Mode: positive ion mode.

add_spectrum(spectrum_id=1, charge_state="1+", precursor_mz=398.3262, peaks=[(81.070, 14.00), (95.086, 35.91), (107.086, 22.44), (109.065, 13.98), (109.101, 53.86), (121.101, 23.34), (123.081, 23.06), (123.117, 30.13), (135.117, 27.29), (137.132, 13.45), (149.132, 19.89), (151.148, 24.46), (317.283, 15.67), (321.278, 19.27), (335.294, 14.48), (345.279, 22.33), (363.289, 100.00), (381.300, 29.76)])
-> Level 3: related to the [M+NH4]+ ion of Neodihydroprotolichesterinic acid, CC1C(=O)OC(CCCCCCCCCC(C)(C)C)C1C(=O)O, with +C4H6 (+54.0470 Da). 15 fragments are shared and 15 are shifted. Ion C23H44NO4+, neutral C23H40O4. The scaffold is a hypothesis. RT 10.5 min.
Fragment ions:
- 81.070 C6H9+
- 95.086 C7H11+
- 107.086 C8H11+
- 109.065 C7H9O+
- 109.101 C8H13+
- 123.117 C9H15+
- 135.117 C10H15+
- 137.132 C10H17+
- 149.132 C11H17+
- 151.148 C11H19+
- 345.279 C23H37O2+ loss of 2 H2O + NH3
- 363.289 C23H39O3+ loss of H2O + NH3
- 381.300 C23H41O4+ loss of NH3

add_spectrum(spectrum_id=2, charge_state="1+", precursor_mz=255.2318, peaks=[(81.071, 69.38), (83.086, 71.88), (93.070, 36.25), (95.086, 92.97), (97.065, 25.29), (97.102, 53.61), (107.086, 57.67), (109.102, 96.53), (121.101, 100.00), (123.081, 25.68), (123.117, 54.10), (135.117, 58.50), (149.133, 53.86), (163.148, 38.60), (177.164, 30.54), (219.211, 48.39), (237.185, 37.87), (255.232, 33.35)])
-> Ion formula C16H31O2+; adduct and structure open. Confidence 1.00. RT 10.5 min.
Fragment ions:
- 81.071 C6H9+
- 83.086 C6H11+
- 93.070 C7H9+
- 95.086 C7H11+
- 97.065 C6H9O+
- 97.102 C7H13+
- 107.086 C8H11+
- 109.102 C8H13+
- 123.117 C9H15+
- 135.117 C10H15+
- 177.164 C13H21+ loss of C3H10O2
- 219.211 C16H27+ loss of 2 H2O
- 255.232 C16H31O2+ precursor

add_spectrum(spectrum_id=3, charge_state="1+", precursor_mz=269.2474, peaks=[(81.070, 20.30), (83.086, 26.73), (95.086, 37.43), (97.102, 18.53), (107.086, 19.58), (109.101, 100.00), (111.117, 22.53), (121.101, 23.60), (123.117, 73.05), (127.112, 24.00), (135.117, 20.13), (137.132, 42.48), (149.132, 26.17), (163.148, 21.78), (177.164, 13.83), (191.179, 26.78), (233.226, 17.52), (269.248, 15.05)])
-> C17H33O2+; most likely C17H32O2 as [M+H]+. No structure assigned. Confidence 0.83. RT 10.5 min.
Fragment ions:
- 81.070 C6H9+
- 83.086 C6H11+
- 95.086 C7H11+
- 97.102 C7H13+
- 107.086 C8H11+
- 109.101 C8H13+
- 111.117 C8H15+
- 123.117 C9H15+
- 127.112 C8H15O+
- 135.117 C10H15+
- 137.132 C10H17+
- 191.179 C14H23+ loss of C3H10O2
- 233.226 C17H29+ loss of 2 H2O
- 269.248 C17H33O2+ precursor

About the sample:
Study organism: Bacillariophyta
MS platform: Q Exactive
Preparation in this study: Culture extracts concentrated by PPL solid-phase extraction; analysed on a Q Exactive LC-MS.
Run details: extract: PPL solid-phase extraction
Project: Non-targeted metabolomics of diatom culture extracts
Tags: Diatom, Exometabolome, Environmental Metabolomics
